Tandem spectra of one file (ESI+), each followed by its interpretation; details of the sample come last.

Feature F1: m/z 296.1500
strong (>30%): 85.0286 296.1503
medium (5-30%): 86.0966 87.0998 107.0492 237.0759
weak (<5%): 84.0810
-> Ion formula C15H22NO5+; adduct and structure open. Class: Fatty Acyls. tR 2.6 min.
Chance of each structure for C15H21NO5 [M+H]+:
- 4-hydroxyphenylacetoylcarnitine, C[N+](C)(C)CC(CC(=O)[O-])OC(=O)Cc1ccc(O)cc1 0.28
- C[N+](C)(C)CC(CC(=O)[O-])OC(=O)Cc1cccc(O)c1 (in silico) 0.03
- none of these 0.69
Annotated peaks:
- 84.0810: C5H10N+
- 85.0286: C4H5O2+
- 86.0966: C5H12N+
- 107.0492: C7H7O+
- 237.0759: C12H13O5+ loss of C3H9N
- 296.1503: C15H22NO5+ precursor

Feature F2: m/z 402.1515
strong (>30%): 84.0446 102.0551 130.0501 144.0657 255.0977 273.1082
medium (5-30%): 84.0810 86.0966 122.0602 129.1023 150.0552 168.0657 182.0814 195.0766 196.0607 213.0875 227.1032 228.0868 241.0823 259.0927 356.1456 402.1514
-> Ion formula C16H24N3O9+; adduct and structure open. Class: Carboxylic acids and derivatives. tR 2.4 min.
Annotated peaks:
- 84.0446: C4H6NO+
- 84.0810: C5H10N+
- 86.0966: C5H12N+
- 102.0551: C4H8NO2+
- 122.0602: C7H8NO+
- 129.1023: C6H13N2O+
- 130.0501: C5H8NO3+
- 144.0657: C6H10NO3+
- 150.0552: C8H8NO2+
- 168.0657: C8H10NO3+
- 182.0814: C9H12NO3+
- 195.0766: C9H11N2O3+
- 196.0607: C9H10NO4+
- 213.0875: C9H13N2O4+
- 227.1032: C10H15N2O4+
- 228.0868: C10H14NO5+
- 241.0823: C10H13N2O5+
- 255.0977: C11H15N2O5+
- 259.0927: C10H15N2O6+
- 273.1082: C11H17N2O6+
- 356.1456: C15H22N3O7+ loss of CH2O2
- 402.1514: C16H24N3O9+ precursor

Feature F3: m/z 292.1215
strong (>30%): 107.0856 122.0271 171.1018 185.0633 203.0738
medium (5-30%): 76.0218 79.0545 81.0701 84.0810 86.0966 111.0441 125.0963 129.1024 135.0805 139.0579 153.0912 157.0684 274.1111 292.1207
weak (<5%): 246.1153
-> Likely formula C12H21NO5S ([M+H]+, ion C12H22NO5S+). tR 3.0 min.
Annotated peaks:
- 76.0218: C2H6NS+
- 79.0545: C6H7+
- 81.0701: C6H9+
- 84.0810: C5H10N+
- 86.0966: C5H12N+
- 107.0856: C8H11+
- 111.0441: C6H7O2+
- 122.0271: C3H8NO2S+
- 125.0963: C8H13O+
- 135.0805: C9H11O+
- 139.0579: C8H11S+
- 153.0912: C9H13O2+
- 157.0684: C8H13OS+
- 171.1018: C9H15O3+
- 185.0633: C9H13O2S+
- 203.0738: C9H15O3S+ loss of C3H7NO2
- 246.1153: C11H20NO3S+ loss of CH2O2
- 274.1111: C12H20NO4S+ loss of H2O
- 292.1207: C12H22NO5S+ precursor

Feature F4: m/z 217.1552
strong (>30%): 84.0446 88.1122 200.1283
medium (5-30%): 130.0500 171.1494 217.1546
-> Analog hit: Theanine | CCNC(=O)CCC(N)C(=O)O | [M+H]+ | delta +42.0470 | +C3H6. (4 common, 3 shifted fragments) That gives C10H20N2O3 ([M+H]+). The formula is firmer than the structure. tR 3.1 min.
Annotated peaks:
- 84.0446: C4H6NO+
- 88.1122: C5H14N+
- 130.0500: C5H8NO3+ loss of C5H13N
- 171.1494: C9H19N2O+ loss of CH2O2
- 200.1283: C10H18NO3+ loss of NH3
- 217.1546: C10H21N2O3+ precursor

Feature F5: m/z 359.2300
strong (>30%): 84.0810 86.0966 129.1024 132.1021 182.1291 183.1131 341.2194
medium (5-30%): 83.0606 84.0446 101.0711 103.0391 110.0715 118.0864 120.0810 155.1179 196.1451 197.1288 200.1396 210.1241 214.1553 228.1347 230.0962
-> Likely formula C16H30N4O5 ([M+H]+, ion C16H31N4O5+). tR 3.2 min.
Annotated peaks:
- 83.0606: C4H7N2+
- 84.0446: C4H6NO+
- 84.0810: C5H10N+
- 86.0966: C5H12N+
- 101.0711: C4H9N2O+
- 103.0391: C4H7O3+
- 110.0715: C5H8N3+
- 118.0864: C5H12NO2+
- 120.0810: C8H10N+
- 129.1024: C6H13N2O+
- 132.1021: C6H14NO2+
- 155.1179: C8H15N2O+
- 182.1291: C9H16N3O+
- 183.1131: C9H15N2O2+
- 196.1451: C10H18N3O+
- 197.1288: C10H17N2O2+
- 200.1396: C9H18N3O2+
- 210.1241: C10H16N3O2+
- 214.1553: C10H20N3O2+
- 228.1347: C10H18N3O3+
- 341.2194: C16H29N4O4+ loss of H2O

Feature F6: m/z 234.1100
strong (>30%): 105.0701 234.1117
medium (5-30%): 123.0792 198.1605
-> Ion formula C13H16NO3+; adduct and structure open. tR 3.5 min.
Annotated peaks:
- 105.0701: C8H9+
- 234.1117: C13H16NO3+ precursor

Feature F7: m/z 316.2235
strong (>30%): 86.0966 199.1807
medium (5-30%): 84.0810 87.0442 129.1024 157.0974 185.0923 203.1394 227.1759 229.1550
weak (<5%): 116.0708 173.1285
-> Likely formula C15H29N3O4 ([M+H]+, ion C15H30N3O4+). tR 2.8 min.
Chance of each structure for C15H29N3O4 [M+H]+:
- Leu-Leu-Ala, CC(C)CC(N)C(=O)NC(CC(C)C)C(=O)NC(C)C(=O)O 0.13
- Leu-Ile-Ala, CCC(C)C(NC(=O)C(N)CC(C)C)C(=O)NC(C)C(=O)O 0.06
- Ile-Leu-Ala, CCC(C)C(N)C(=O)NC(CC(C)C)C(=O)NC(C)C(=O)O 0.05
- Ile-Ile-Ala, CCC(C)C(N)C(=O)NC(C(=O)NC(C)C(=O)O)C(C)CC 0.04
- none of these 0.72
Annotated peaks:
- 84.0810: C5H10N+
- 86.0966: C5H12N+
- 87.0442: C4H7O2+
- 116.0708: C5H10NO2+
- 129.1024: C6H13N2O+
- 157.0974: C7H13N2O2+
- 173.1285: C8H17N2O2+
- 185.0923: C8H13N2O3+
- 199.1807: C11H23N2O+
- 203.1394: C9H19N2O3+
- 227.1759: C12H23N2O2+ loss of C3H7NO2
- 229.1550: C11H21N2O3+ loss of C4H9NO

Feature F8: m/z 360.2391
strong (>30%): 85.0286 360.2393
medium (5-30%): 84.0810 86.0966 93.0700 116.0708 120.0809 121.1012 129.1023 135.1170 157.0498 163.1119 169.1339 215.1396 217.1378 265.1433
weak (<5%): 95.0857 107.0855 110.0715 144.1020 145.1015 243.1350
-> acylcarnitine; CAR 11:1;O2; C18H33NO6; [M+H]+. tR 3.4 min.
Annotated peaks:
- 84.0810: C5H10N+
- 85.0286: C4H5O2+
- 86.0966: C5H12N+
- 93.0700: C7H9+
- 95.0857: C7H11+
- 107.0855: C8H11+
- 116.0708: C5H10NO2+
- 120.0809: C8H10N+
- 121.1012: C9H13+
- 135.1170: C10H15+
- 144.1020: C7H14NO2+
- 145.1015: C11H13+
- 157.0498: C7H9O4+
- 163.1119: C11H15O+
- 265.1433: C15H21O4+ loss of C3H13NO2
- 360.2393: C18H34NO6+ precursor

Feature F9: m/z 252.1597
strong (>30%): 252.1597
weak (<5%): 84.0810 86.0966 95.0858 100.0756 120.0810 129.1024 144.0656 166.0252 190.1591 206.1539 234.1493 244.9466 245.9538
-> Ion formula C14H22NO3+; adduct and structure open. tR 3.0 min.
Annotated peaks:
- 84.0810: C5H10N+
- 86.0966: C5H12N+
- 95.0858: C7H11+
- 100.0756: C5H10NO+
- 120.0810: C8H10N+
- 144.0656: C6H10NO3+
- 190.1591: C13H20N+ loss of CH2O3
- 206.1539: C13H20NO+ loss of CH2O2
- 234.1493: C14H20NO2+ loss of H2O
- 252.1597: C14H22NO3+ precursor

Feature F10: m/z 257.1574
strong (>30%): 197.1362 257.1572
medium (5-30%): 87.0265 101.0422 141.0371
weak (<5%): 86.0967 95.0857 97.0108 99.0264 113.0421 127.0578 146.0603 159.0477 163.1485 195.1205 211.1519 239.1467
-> Ion formula C14H25O2S+; adduct and structure open. tR 3.3 min.
Annotated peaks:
- 87.0265: C4H7S+
- 95.0857: C7H11+
- 97.0108: C5H5S+
- 99.0264: C5H7S+
- 101.0422: C5H9S+
- 113.0421: C6H9S+
- 127.0578: C7H11S+
- 141.0371: C7H9OS+
- 159.0477: C7H11O2S+ loss of C7H14
- 163.1485: C12H19+ loss of C2H6O2S
- 195.1205: C12H19S+ loss of C2H6O2
- 197.1362: C12H21S+ loss of C2H4O2
- 211.1519: C13H23S+ loss of CH2O2
- 239.1467: C14H23OS+ loss of H2O
- 257.1572: C14H25O2S+ precursor

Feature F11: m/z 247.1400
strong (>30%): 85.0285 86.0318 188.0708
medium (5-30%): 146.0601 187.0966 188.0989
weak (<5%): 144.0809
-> Unknown. tR 3.1 min.

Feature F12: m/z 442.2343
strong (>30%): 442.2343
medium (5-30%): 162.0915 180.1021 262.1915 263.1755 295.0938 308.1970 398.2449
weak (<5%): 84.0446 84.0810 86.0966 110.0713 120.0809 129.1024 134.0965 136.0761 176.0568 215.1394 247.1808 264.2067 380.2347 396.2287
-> Ion formula probably C24H32N3O5+. tR 3.1 min.
Annotated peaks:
- 84.0446: C4H6NO+
- 84.0810: C5H10N+
- 86.0966: C5H12N+
- 110.0713: C5H8N3+
- 120.0809: C8H10N+
- 129.1024: C6H13N2O+
- 134.0965: C9H12N+
- 136.0761: C8H10NO+
- 162.0915: C10H12NO+
- 180.1021: C10H14NO2+
- 215.1394: C10H19N2O3+
- 247.1808: C15H23N2O+
- 262.1915: C15H24N3O+
- 263.1755: C15H23N2O2+
- 264.2067: C15H26N3O+
- 308.1970: C16H26N3O3+
- 380.2347: C23H30N3O2+ loss of CH2O3
- 396.2287: C23H30N3O3+ loss of CH2O2
- 398.2449: C23H32N3O3+ loss of CO2
- 442.2343: C24H32N3O5+ precursor

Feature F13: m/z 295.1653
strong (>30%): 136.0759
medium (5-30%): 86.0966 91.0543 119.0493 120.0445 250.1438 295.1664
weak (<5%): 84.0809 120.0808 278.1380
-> Neutral formula C15H22N2O4 ([M+H]+); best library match H-Tyr-Leu-OH, SMILES CC(C)CC(NC(=O)C(N)Cc1ccc(O)cc1)C(=O)O. Could also be H-Tyr-Ile-OH (CCC(C)C(NC(=O)C(N)Cc1ccc(O)cc1)C(=O)O). tR 3.2 min.
Annotated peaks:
- 84.0809: C5H10N+
- 86.0966: C5H12N+
- 91.0543: C7H7+
- 119.0493: C8H7O+
- 120.0808: C8H10N+
- 136.0759: C8H10NO+
- 250.1438: C14H20NO3+ loss of CH3NO
- 278.1380: C15H20NO4+ loss of NH3
- 295.1664: C15H23N2O4+ precursor

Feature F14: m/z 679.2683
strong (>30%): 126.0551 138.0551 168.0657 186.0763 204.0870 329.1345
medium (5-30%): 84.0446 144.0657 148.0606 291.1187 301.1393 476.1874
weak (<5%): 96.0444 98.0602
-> [M+H]+, C27H42N4O16, C1(OC(C)C(=O)NC(C)C(=O)NC(CCC(=O)O)C(=O)O)C(NC(C)=O)C2OCC(O2)C1OC1OC(CO)C(O)C(O)C1NC(C)=O, (NAG)(anNAM)-Ae [level 2] Isomers are not excluded. (Organic acids and derivatives / Carboxylic acids and derivatives). tR 2.7 min.
Annotated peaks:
- 84.0446: C4H6NO+
- 96.0444: C5H6NO+
- 98.0602: C5H8NO+
- 126.0551: C6H8NO2+
- 138.0551: C7H8NO2+
- 144.0657: C6H10NO3+
- 148.0606: C5H10NO4+ (piece *NC(CCC(=O)O)C(=O)O)
- 168.0657: C8H10NO3+
- 186.0763: C8H12NO4+
- 204.0870: C8H14NO5+ HexNAc oxonium
- 291.1187: C11H19N2O7+ (piece *OC(C)C(=O)NC(C)C(=O)NC(CCC(=O)O)C(=O)O)
- 301.1393: C13H21N2O6+
- 329.1345: C14H21N2O7+

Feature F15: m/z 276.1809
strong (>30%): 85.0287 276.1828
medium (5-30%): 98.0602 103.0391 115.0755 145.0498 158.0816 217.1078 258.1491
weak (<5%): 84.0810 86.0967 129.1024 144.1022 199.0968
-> acylcarnitine; CAR 6:0;O; C13H25NO5; [M+H]+. The places of the oxygens and of any double bond are not determined. tR 2.6 min.
Annotated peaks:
- 84.0810: C5H10N+
- 85.0287: C4H5O2+
- 86.0967: C5H12N+
- 98.0602: C5H8NO+
- 103.0391: C4H7O3+
- 115.0755: C6H11O2+
- 144.1022: C7H14NO2+
- 145.0498: C6H9O4+
- 158.0816: C7H12NO3+
- 199.0968: C10H15O4+ loss of C3H11NO
- 217.1078: C10H17O5+ loss of C3H9N
- 276.1828: C13H26NO5+ precursor

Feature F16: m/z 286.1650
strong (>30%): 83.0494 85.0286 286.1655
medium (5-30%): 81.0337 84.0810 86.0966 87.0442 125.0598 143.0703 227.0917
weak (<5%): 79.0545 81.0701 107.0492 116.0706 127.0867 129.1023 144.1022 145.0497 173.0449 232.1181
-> acylcarnitine; CAR 7:2;O; C14H23NO5; [M+H]+. tR 2.6 min.
Annotated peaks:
- 79.0545: C6H7+
- 81.0337: C5H5O+
- 81.0701: C6H9+
- 83.0494: C5H7O+
- 84.0810: C5H10N+
- 85.0286: C4H5O2+
- 86.0966: C5H12N+
- 87.0442: C4H7O2+
- 107.0492: C7H7O+
- 116.0706: C5H10NO2+
- 125.0598: C7H9O2+
- 143.0703: C7H11O3+
- 144.1022: C7H14NO2+
- 145.0497: C6H9O4+
- 173.0449: C7H9O5+
- 227.0917: C11H15O5+ loss of C3H9N
- 232.1181: C10H18NO5+ loss of C4H6
- 286.1655: C14H24NO5+ precursor

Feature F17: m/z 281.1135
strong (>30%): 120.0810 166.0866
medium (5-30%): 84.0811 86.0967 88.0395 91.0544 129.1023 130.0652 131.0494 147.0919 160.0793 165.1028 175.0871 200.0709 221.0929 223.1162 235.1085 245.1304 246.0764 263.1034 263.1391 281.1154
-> [M+H]+ of Asp-Phe (C13H16N2O5); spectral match. NC(CC(=O)O)C(=O)NC(Cc1ccccc1)C(=O)O A positional isomer or stereoisomer could give the same spectrum. (Organic acids and derivatives / Carboxylic acids and derivatives). tR 2.6 min.
Annotated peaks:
- 88.0395: C3H6NO2+
- 91.0544: C7H7+ benzyl/tropylium
- 120.0810: C8H10N+ phenylalanine immonium
- 130.0652: C9H8N+
- 131.0494: C9H7O+
- 147.0919: C9H11N2+
- 166.0866: C9H12NO2+ (piece *NC(Cc1ccccc1)C(=O)O)
- 175.0871: C10H11N2O+
- 200.0709: C12H10NO2+ loss of CH7NO3
- 221.0929: C11H13N2O3+ (piece *C(N)C(=O)NC(Cc1ccccc1)C(=O)O)
- 235.1085: C12H15N2O3+ loss of CH2O2
- 246.0764: C13H12NO4+ loss of H2O + NH3
- 263.1034: C13H15N2O4+ loss of H2O
- 281.1154: C13H17N2O5+ precursor

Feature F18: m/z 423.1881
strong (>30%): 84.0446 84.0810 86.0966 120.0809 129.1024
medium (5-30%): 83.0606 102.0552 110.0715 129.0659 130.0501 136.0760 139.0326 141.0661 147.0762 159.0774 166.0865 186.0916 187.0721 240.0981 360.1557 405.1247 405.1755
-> C19H27N4O7+ fits the precursor and fragments; [M+H]+ of C19H26N4O7. Structure not assigned. tR 3.2 min.
Annotated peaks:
- 83.0606: C4H7N2+
- 84.0446: C4H6NO+
- 84.0810: C5H10N+
- 86.0966: C5H12N+
- 102.0552: C4H8NO2+
- 110.0715: C5H8N3+
- 120.0809: C8H10N+
- 129.0659: C5H9N2O2+
- 129.1024: C6H13N2O+
- 130.0501: C5H8NO3+
- 136.0760: C8H10NO+
- 141.0661: C6H9N2O2+
- 147.0762: C5H11N2O3+
- 159.0774: C6H11N2O3+
- 166.0865: C9H12NO2+
- 186.0916: C12H12NO+
- 187.0721: C7H11N2O4+
- 240.0981: C10H14N3O4+
- 360.1557: C18H22N3O5+ loss of CH5NO2
- 405.1755: C19H25N4O6+ loss of H2O

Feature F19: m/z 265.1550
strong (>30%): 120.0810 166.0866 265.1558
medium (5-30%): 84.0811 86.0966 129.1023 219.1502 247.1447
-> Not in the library, but it fragments like Glycyl-L-phenylalanine (NCC(=O)NC(Cc1ccccc1)C(=O)O) offset by +42.0470 = +C3H6. (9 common, 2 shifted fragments) Likely C14H20N2O3, observed as [M+H]+. Treat the relationship as a lead only. tR 3.3 min.
Annotated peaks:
- 84.0811: C5H10N+
- 86.0966: C5H12N+
- 120.0810: C8H10N+
- 129.1023: C6H13N2O+
- 166.0866: C9H12NO2+ loss of C5H9NO
- 219.1502: C13H19N2O+ loss of CH2O2
- 247.1447: C14H19N2O2+ loss of H2O
- 265.1558: C14H21N2O3+ precursor

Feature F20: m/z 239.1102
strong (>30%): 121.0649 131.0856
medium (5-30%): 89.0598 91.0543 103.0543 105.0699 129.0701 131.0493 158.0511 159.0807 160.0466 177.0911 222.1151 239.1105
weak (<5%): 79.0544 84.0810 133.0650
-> Ion formula C13H19O2S+; adduct and structure open. tR 2.9 min.
Annotated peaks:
- 79.0544: C6H7+
- 91.0543: C7H7+
- 103.0543: C8H7+
- 105.0699: C8H9+
- 121.0649: C8H9O+
- 129.0701: C10H9+
- 131.0493: C9H7O+
- 131.0856: C10H11+
- 133.0650: C9H9O+
- 159.0807: C11H11O+ loss of C2H8OS
- 177.0911: C11H13O2+ loss of C2H6S
- 239.1105: C13H19O2S+ precursor

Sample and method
Source given for the study: environmental samples
MS platform: Q Exactive
Sample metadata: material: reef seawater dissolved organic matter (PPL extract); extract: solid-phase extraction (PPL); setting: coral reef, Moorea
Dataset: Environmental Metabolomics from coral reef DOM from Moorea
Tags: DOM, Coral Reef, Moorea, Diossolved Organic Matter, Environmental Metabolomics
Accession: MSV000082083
